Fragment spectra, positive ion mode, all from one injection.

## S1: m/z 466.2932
51.917 / 4%;
57.034 / 8% [C3H5O+];
57.071 / 7% [C4H9+];
67.054 / 7% [C5H7+];
69.070 / 13% [C5H9+];
81.070 / 7% [C6H9+];
83.086 / 12% [C6H11+];
84.060 / 5%;
89.932 / 5%;
93.070 / 7% [C7H9+];
95.086 / 10% [C7H11+];
97.101 / 9% [C7H13+];
121.101 / 9% [C9H13+];
154.817 / 5%;
162.968 / 5%;
262.924 / 7%;
278.920 / 6%;
322.651 / 6%;
325.274 / 100% [C20H37O3+]
-> [M+H]+ of LPE 17:1, C22H44NO7P (rule-based lipid annotation). Double-bond position and branching are not determined. RT = 6.0 min

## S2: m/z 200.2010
57.070 / 9% [C4H9+];
64.978 / 5%;
71.086 / 2% [C5H11+];
74.060 / 4% [C3H8NO+];
88.076 / 18% [C4H10NO+];
102.091 / 11% [C5H12NO+ (loss of C7H14)];
116.107 / 2% [C6H14NO+ (loss of C6H12)];
117.960 / 2%;
130.122 / 2%;
200.201 / 100% [C12H26NO+ (precursor)]
-> Ion C12H26NO+, likely [M+H]+ of C12H25NO; structure open. Likely class: Fatty Acyls. RT = 6.0 min.
Possible structures for C12H25NO [M+H]+ (probability): Dodecanamide, CCCCCCCCCCCC(N)=O, p=0.38; N,N-Dimethyldecanamide, CCCCCCCCCC(=O)N(C)C, p=0.06; other, p=0.56

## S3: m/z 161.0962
105.070 / 10% [C8H9+ (loss of C3H4O)];
111.969 / 7%;
119.085 / 2% [C9H11+ (loss of C2H2O)];
119.958 / 2%;
121.065 / 6% [C8H9O+ (loss of C3H4)];
133.065 / 3% [C9H9O+ (loss of C2H4)];
133.101 / 14% [C10H13+ (loss of CO)];
143.086 / 2% [C11H11+ (loss of H2O)];
146.072 / 10% [C10H10O+•];
161.096 / 100% [C11H13O+ (precursor)]
-> Ion formula C11H13O+; adduct and structure open. RT = 6.0 min

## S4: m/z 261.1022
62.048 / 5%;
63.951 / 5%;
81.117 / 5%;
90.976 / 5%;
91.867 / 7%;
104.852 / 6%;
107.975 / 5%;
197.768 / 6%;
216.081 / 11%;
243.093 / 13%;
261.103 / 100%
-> Unknown. RT = 5.4 min

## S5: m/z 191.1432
57.070 / 32% [C4H9+];
59.906 / 3%;
78.078 / 3%;
135.117 / 9% [C10H15+ (loss of C3H4O)];
149.131 / 4%;
163.112 / 56% [C11H15O+ (loss of C2H4)];
191.143 / 100% [C13H19O+ (precursor)]
-> Ion formula C13H19O+; adduct and structure open. RT = 5.4 min

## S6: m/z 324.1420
57.071 / 3%;
64.978 / 5%;
81.070 / 20% [C6H9+];
95.086 / 4% [C7H11+];
115.039 / 14% [C5H7O3+];
123.117 / 62% [C9H15+];
124.120 / 4%;
133.049 / 3%;
155.032 / 100% [C5H8NaO4+];
277.141 / 59%;
278.144 / 3%;
279.121 / 4%;
324.142 / 23% [C14H23NNaO6+ (precursor)]
-> Ion C14H23NNaO6+, likely [M+Na]+ of C14H23NO6; structure open. Likely class: Fatty Acyls. RT = 5.6 min

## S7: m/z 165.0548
72.938 / 9%;
81.070 / 4% [C6H9+ (loss of C3O3)];
100.024 / 4%;
107.061 / 5%;
109.065 / 4% [C7H9O+ (loss of C2O2)];
113.964 / 15%;
114.965 / 4%;
115.964 / 17%;
116.972 / 5%;
123.044 / 77% [C7H7O2+ (loss of C2H2O)];
123.080 / 3%;
124.087 / 6%;
131.974 / 7%;
133.975 / 5%;
137.060 / 23% [C8H9O2+ (loss of CO)];
142.026 / 7%;
142.967 / 10%;
148.087 / 3%;
165.055 / 100% [C9H9O3+ (precursor)]
-> Ion formula C9H9O3+; adduct and structure open. RT = 6.1 min

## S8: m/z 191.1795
55.055 / 8% [C4H7+];
57.071 / 6% [C4H9+];
69.070 / 10% [C5H9+];
83.086 / 30% [C6H11+];
91.099 / 5%;
95.086 / 10% [C7H11+ (loss of C7H12)];
107.086 / 20% [C8H11+ (loss of C6H12)];
109.101 / 14% [C8H13+ (loss of C6H10)];
119.085 / 6% [C9H11+ (loss of C5H12)];
121.101 / 34% [C9H13+ (loss of C5H10)];
123.116 / 8% [C9H15+ (loss of C5H8)];
135.081 / 12%;
135.117 / 100% [C10H15+ (loss of C4H8)];
149.133 / 11% [C11H17+ (loss of C3H6)];
191.179 / 48% [C14H23+ (precursor)]
-> Ion formula C14H23+; adduct and structure open. RT = 5.3 min

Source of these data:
Organism: Pseudomonas psychrophila
Instrument: Q Exactive
Preparation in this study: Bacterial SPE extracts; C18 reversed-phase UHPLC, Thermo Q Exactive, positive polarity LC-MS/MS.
Method: C18 RP, positive, Q Exactive
Study: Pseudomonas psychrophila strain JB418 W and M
